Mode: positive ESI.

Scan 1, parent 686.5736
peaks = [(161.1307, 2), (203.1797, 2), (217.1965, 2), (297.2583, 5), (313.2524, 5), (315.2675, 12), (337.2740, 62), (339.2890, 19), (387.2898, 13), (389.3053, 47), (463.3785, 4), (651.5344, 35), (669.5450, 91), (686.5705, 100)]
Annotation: DG 18:2_22:4, C43H72O5, [M+NH4]+; diacylglycerol by its class-specific fragments. Eluted at 451 s.
Annotated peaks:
686.5705 precursor
669.5450 C43H73O5+
651.5344 C43H71O4+
463.3785 C29H51O4+
389.3053 C25H41O3+
387.2898 C25H39O3+
339.2890 C21H39O3+
337.2740 C21H37O3+
315.2675 C22H35O+
313.2524 C22H33O+
297.2583 C22H33+

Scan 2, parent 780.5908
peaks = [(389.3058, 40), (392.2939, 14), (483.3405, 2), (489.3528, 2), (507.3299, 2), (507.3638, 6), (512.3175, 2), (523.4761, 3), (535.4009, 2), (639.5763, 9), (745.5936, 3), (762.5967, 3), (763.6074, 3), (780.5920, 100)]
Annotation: C45H83NO7P+; most likely C45H82NO7P as [M+H]+. No structure assigned. Likely class: Glycerophospholipids. Eluted at 454 s.
Annotated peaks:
780.5920 precursor
512.3175 C27H47NO6P+
489.3528 C30H50O3P+
389.3058 C25H41O3+

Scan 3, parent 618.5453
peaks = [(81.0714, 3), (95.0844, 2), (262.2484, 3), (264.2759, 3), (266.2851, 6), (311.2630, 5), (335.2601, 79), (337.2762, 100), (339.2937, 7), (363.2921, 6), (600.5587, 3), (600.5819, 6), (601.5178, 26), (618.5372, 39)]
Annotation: The ion is best explained as C39H72NO4+. Eluted at 460 s.
Annotated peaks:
601.5178 C39H69O4+
363.2921 C23H39O3+
335.2601 C21H35O3+
266.2851 C18H36N+

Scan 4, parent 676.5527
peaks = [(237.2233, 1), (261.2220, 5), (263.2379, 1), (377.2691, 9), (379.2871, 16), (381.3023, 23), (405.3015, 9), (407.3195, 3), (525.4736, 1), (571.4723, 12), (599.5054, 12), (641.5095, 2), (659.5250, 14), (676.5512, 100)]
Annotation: Tentative composition C41H74NO6+. Eluted at 461 s.
Annotated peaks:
676.5512 precursor
659.5250 C41H71O6+
599.5054 C39H67O4+
571.4723 C37H63O4+
405.3015 C25H41O4+
381.3023 C23H41O4+
379.2871 C23H39O4+
377.2691 C23H37O4+
263.2379 C18H31O+
261.2220 C18H29O+

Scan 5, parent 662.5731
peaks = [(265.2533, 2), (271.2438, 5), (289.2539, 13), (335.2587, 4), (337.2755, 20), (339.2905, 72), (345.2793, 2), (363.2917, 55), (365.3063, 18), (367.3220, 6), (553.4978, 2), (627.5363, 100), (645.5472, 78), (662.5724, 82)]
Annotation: Composition C41H76NO5+; not identified further. Likely class: Glycerolipids. Eluted at 463 s.
Annotated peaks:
662.5724 precursor
645.5472 C41H73O5+
627.5363 C41H71O4+
367.3220 C23H43O3+
365.3063 C23H41O3+
339.2905 C21H39O3+
337.2755 C21H37O3+
335.2587 C21H35O3+
289.2539 C20H33O+
271.2438 C20H31+

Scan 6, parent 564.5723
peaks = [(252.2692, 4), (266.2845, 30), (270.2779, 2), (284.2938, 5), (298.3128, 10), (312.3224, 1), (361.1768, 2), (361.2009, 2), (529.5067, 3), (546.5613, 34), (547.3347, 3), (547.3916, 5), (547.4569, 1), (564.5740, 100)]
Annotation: Composition C37H74NO2+; not identified further. Likely class: Sphingolipids. Eluted at 465 s.
Annotated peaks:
564.5740 precursor
546.5613 C37H72NO+
298.3128 C19H40NO+
284.2938 C18H38NO+
270.2779 C17H36NO+
266.2845 C18H36N+
252.2692 C17H34N+

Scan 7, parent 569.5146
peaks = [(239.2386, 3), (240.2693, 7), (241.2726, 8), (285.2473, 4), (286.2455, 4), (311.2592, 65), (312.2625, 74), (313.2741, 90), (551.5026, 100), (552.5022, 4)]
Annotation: C35H69O5+; most likely C35H68O5 as [M+H]+. No structure assigned. Likely class: Glycerolipids. Eluted at 465 s.
Annotated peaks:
551.5026 C35H67O4+
313.2741 C19H37O3+
311.2592 C19H35O3+

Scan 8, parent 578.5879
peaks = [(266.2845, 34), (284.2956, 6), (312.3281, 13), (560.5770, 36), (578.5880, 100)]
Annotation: Composition C38H76NO2+; not identified further. Eluted at 483 s.
Annotated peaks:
578.5880 precursor
560.5770 C38H74NO+
312.3281 C20H42NO+
284.2956 C18H38NO+
266.2845 C18H36N+

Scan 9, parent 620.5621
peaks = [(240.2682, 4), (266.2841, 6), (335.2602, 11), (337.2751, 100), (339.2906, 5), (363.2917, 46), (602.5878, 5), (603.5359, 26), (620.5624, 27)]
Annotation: C39H74NO4+; most likely C39H70O4 as [M+NH4]+. No structure assigned. Eluted at 486 s.
Annotated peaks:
620.5624 precursor
603.5359 C39H71O4+
363.2917 C23H39O3+
339.2906 C21H39O3+
337.2751 C21H37O3+
335.2602 C21H35O3+
266.2841 C18H36N+

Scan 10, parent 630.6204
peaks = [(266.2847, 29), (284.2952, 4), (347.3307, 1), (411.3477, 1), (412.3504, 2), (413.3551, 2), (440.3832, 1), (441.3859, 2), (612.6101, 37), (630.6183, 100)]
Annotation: Composition C42H80NO2+; not identified further. Eluted at 486 s.
Annotated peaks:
630.6183 precursor
612.6101 C42H78NO+
284.2952 C18H38NO+
266.2847 C18H36N+

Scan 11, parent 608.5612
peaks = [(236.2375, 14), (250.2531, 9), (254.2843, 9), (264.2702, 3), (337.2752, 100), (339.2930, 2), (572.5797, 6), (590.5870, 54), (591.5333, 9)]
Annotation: Tentative composition C38H74NO4+. Eluted at 488 s.
Annotated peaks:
591.5333 C38H71O4+
337.2752 C21H37O3+
254.2843 C17H36N+
250.2531 C17H32N+
236.2375 C16H30N+

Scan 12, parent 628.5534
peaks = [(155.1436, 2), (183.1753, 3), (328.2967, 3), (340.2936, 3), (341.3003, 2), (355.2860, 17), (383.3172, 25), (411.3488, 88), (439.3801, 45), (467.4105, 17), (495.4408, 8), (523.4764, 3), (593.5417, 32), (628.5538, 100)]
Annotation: Composition C37H74NO6+; not identified further. Likely class: Glycerolipids. Eluted at 489 s.
Annotated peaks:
628.5538 precursor
495.4408 C31H59O4+
467.4105 C29H55O4+
439.3801 C27H51O4+
411.3488 C25H47O4+
383.3172 C23H43O4+
355.2860 C21H39O4+

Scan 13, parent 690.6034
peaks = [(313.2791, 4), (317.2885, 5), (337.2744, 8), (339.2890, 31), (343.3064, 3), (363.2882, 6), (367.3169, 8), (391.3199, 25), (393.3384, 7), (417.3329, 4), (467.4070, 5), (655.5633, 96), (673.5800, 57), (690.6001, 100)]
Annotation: [M+NH4]+ of DG 18:1_22:3, C43H76O5 (rule-based lipid annotation). Double-bond positions are not determined. Eluted at 491 s.
Annotated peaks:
690.6001 precursor
673.5800 C43H77O5+
655.5633 C43H75O4+
467.4070 C29H55O4+
393.3384 C25H45O3+
391.3199 C25H43O3+
363.2882 C23H39O3+
339.2890 C21H39O3+
337.2744 C21H37O3+

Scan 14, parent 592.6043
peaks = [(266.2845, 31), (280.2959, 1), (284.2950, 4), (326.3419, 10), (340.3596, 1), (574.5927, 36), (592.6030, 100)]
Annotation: Composition C39H78NO2+; not identified further. Eluted at 494 s.
Annotated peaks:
592.6030 precursor
574.5927 C39H76NO+
326.3419 C21H44NO+
284.2950 C18H38NO+
266.2845 C18H36N+

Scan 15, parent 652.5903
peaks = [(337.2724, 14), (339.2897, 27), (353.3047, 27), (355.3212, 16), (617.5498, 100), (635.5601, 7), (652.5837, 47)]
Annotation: [M+NH4]+ of DG 37:2, C40H74O5 (rule-based lipid annotation). Eluted at 494 s.
Annotated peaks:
652.5837 precursor
635.5601 C40H75O5+
617.5498 C40H73O4+
355.3212 C22H43O3+
353.3047 C22H41O3+
339.2897 C21H39O3+
337.2724 C21H37O3+

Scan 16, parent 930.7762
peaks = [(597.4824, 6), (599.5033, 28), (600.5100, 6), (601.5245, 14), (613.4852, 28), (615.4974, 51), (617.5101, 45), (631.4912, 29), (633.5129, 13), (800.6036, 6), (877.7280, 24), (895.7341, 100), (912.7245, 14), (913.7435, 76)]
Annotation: Tentative composition C57H104NO8+. Eluted at 495 s.
Annotated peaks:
913.7435 C57H101O8+
895.7341 C57H99O7+
877.7280 C57H97O6+
633.5129 C39H69O6+
631.4912 C39H67O6+
617.5101 C39H69O5+
615.4974 C39H67O5+
613.4852 C39H65O5+
599.5033 C39H67O4+

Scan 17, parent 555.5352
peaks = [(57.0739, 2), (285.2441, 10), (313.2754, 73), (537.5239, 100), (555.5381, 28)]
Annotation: Composition C35H71O4+; not identified further. Likely class: Glycerolipids. Eluted at 496 s.
Annotated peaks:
555.5381 precursor
537.5239 C35H69O3+
313.2754 C19H37O3+
285.2441 C17H33O3+

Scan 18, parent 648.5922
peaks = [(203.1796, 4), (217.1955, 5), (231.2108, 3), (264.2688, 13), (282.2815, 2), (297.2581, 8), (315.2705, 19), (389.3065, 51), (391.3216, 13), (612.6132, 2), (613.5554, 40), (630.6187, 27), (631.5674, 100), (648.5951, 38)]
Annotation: C41H78NO4+; most likely C41H74O4 as [M+NH4]+. No structure assigned. Likely class: Glycerolipids. Eluted at 496 s.
Annotated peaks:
648.5951 precursor
631.5674 C41H75O4+
613.5554 C41H73O3+
391.3216 C25H43O3+
315.2705 C22H35O+
297.2581 C22H33+
264.2688 C18H34N+
217.1955 C16H25+

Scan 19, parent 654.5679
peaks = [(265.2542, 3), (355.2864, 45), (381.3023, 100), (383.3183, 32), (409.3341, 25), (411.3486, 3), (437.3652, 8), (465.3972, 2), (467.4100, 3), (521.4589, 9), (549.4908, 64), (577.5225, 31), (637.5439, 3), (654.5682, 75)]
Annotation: Composition C39H76NO6+; not identified further. Likely class: Glycerolipids. Eluted at 496 s.
Annotated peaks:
654.5682 precursor
577.5225 C37H69O4+
521.4589 C33H61O4+
437.3652 C27H49O4+
409.3341 C25H45O4+
383.3183 C23H43O4+
381.3023 C23H41O4+
355.2864 C21H39O4+

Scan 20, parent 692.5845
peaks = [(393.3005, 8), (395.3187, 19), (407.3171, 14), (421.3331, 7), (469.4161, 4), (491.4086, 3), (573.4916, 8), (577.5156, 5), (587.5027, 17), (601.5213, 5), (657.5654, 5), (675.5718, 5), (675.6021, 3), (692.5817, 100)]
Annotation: Composition C42H78NO6+; not identified further. Eluted at 497 s.
Annotated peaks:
692.5817 precursor
657.5654 C42H75NO4+•
601.5213 C39H69O4+
587.5027 C38H67O4+
577.5156 C37H69O4+
491.4086 C31H55O4+
421.3331 C26H45O4+
407.3171 C25H43O4+
395.3187 C24H43O4+
393.3005 C24H41O4+

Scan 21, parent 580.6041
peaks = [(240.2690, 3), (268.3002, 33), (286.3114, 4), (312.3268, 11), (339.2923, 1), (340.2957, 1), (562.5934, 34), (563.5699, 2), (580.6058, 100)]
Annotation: C38H78NO2+; most likely C38H77NO2 as [M+H]+. No structure assigned. Eluted at 502 s.
Annotated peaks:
580.6058 precursor
562.5934 C38H76NO+
312.3268 C20H42NO+
286.3114 C18H40NO+
268.3002 C18H38N+
240.2690 C16H34N+
Candidates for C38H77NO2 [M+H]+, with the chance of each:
N-[(2S,3R)-3-hydroxyoctadecan-2-yl]icosanamide, CCCCCCCCCCCCCCCCCCCC(=O)NC(C)C(O)CCCCCCCCCCCCCCC, p=0.29
N-(1-hydroxyoctadecan-2-yl)icosanamide, CCCCCCCCCCCCCCCCCCCC(=O)NC(CO)CCCCCCCCCCCCCCCC, p=0.10
not listed, p=0.61

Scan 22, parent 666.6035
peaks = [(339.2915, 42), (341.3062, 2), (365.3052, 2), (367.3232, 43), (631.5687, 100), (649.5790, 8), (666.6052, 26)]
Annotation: Composition C41H80NO5+; not identified further. Likely class: Glycerolipids. Eluted at 504 s.
Annotated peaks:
666.6052 precursor
649.5790 C41H77O5+
631.5687 C41H75O4+
367.3232 C23H43O3+

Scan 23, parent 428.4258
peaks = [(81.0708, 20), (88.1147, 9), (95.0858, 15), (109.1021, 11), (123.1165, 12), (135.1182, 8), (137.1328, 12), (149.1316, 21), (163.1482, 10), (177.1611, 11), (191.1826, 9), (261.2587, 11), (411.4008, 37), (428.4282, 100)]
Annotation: Composition C30H54N+; not identified further. Eluted at 506 s.
Annotated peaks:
428.4282 precursor
411.4008 C30H51+
261.2587 C19H33+
163.1482 C12H19+
149.1316 C11H17+
137.1328 C10H17+
123.1165 C9H15+
109.1021 C8H13+
95.0858 C7H11+
81.0708 C6H9+

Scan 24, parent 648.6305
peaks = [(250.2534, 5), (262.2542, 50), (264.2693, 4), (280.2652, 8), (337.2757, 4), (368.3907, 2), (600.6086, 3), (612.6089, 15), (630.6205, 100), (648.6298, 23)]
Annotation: Composition C42H82NO3+; not identified further. Eluted at 507 s.
Annotated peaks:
648.6298 precursor
630.6205 C42H80NO2+
612.6089 C42H78NO+
280.2652 C18H34NO+
262.2542 C18H32N+
250.2534 C17H32N+

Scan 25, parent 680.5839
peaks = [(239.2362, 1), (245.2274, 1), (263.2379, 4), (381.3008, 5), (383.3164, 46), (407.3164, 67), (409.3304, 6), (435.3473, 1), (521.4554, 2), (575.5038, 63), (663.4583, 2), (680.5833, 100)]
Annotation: C41H78NO6+; most likely C41H74O6 as [M+NH4]+. No structure assigned. Likely class: Glycerolipids. Eluted at 509 s.
Annotated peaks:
680.5833 precursor
575.5038 C37H67O4+
409.3304 C25H45O4+
407.3164 C25H43O4+
383.3164 C23H43O4+
381.3008 C23H41O4+
263.2379 C18H31O+

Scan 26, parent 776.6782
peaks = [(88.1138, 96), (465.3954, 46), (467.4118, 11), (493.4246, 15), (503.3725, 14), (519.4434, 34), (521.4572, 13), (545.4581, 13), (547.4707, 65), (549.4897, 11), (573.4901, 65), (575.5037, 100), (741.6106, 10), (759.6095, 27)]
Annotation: Composition C48H90NO6+; not identified further. Eluted at 512 s.
Annotated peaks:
575.5037 C37H67O4+
573.4901 C37H65O4+
549.4897 C35H65O4+
547.4707 C35H63O4+
545.4581 C35H61O4+
521.4572 C33H61O4+
519.4434 C33H59O4+
493.4246 C31H57O4+
467.4118 C29H55O4+
465.3954 C29H53O4+

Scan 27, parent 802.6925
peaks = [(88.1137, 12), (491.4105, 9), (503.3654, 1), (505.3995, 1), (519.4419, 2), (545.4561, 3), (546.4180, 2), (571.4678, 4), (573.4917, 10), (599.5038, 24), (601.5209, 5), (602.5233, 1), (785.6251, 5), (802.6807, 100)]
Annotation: Composition C50H92NO6+; not identified further. Likely class: Glycerolipids. Eluted at 514 s.
Annotated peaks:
601.5209 C39H69O4+
599.5038 C39H67O4+
573.4917 C37H65O4+
546.4180 C33H56NO5+
545.4561 C35H61O4+
519.4419 C33H59O4+
491.4105 C31H55O4+

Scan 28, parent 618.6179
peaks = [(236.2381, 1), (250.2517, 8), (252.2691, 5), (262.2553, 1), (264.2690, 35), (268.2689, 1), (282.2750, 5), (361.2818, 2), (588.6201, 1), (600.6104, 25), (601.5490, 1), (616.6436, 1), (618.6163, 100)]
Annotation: Composition C41H80NO2+; not identified further. Likely class: Sphingolipids. Eluted at 516 s.
Annotated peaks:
618.6163 precursor
600.6104 C41H78NO+
264.2690 C18H34N+
252.2691 C17H34N+
250.2517 C17H32N+

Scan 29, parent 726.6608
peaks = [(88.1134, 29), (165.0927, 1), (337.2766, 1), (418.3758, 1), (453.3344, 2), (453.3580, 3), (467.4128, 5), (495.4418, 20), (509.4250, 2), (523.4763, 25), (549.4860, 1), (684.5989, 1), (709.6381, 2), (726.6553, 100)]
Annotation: Level 4: C44H88NO6+. Eluted at 517 s.
Annotated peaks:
726.6553 precursor
709.6381 C44H85O6+
495.4418 C31H59O4+
467.4128 C29H55O4+

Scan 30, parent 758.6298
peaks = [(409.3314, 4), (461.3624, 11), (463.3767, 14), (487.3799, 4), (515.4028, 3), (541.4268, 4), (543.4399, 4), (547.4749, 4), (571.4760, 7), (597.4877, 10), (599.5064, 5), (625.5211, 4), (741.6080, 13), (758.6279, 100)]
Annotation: Composition C47H84NO6+; not identified further. Likely class: Glycerolipids. Eluted at 522 s.
Annotated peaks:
758.6279 precursor
741.6080 C47H81O6+
625.5211 C41H69O4+
599.5064 C39H67O4+
597.4877 C39H65O4+
571.4760 C37H63O4+
547.4749 C35H63O4+
543.4399 C35H59O4+
541.4268 C35H57O4+
487.3799 C31H51O4+
463.3767 C29H51O4+
461.3624 C29H49O4+
409.3314 C25H45O4+

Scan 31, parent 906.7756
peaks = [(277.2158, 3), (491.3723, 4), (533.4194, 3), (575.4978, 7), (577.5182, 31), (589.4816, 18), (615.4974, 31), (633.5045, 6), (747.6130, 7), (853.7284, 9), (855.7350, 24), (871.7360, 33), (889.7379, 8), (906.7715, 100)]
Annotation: Composition C55H104NO8+; not identified further. Likely class: Glycerolipids. Eluted at 523 s.
Annotated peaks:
906.7715 precursor
871.7360 C55H99O7+
855.7350 C54H97NO6+•
853.7284 C55H97O6+
747.6130 C46H83O7+
633.5045 C39H69O6+
589.4816 C37H65O5+
577.5182 C37H69O4+
533.4194 C33H57O5+
491.3723 C30H51O5+
277.2158 C18H29O2+

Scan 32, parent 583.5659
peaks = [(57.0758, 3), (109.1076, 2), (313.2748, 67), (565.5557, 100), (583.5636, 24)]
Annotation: Composition C37H75O4+; not identified further. Likely class: Glycerolipids. Eluted at 524 s.
Annotated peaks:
583.5636 precursor
565.5557 C37H73O3+
313.2748 C19H37O3+

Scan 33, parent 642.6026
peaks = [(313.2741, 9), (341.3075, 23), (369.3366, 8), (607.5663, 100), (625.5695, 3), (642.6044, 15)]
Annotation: Composition C39H80NO5+; not identified further. Likely class: Glycerolipids. Eluted at 524 s.
Annotated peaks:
642.6044 precursor
607.5663 C39H75O4+
369.3366 C23H45O3+
313.2741 C19H37O3+

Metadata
Organism: Homo sapiens
Material: white adipose tissue
Method: positive ion mode
Treatment: vehicle control (untreated)
Project: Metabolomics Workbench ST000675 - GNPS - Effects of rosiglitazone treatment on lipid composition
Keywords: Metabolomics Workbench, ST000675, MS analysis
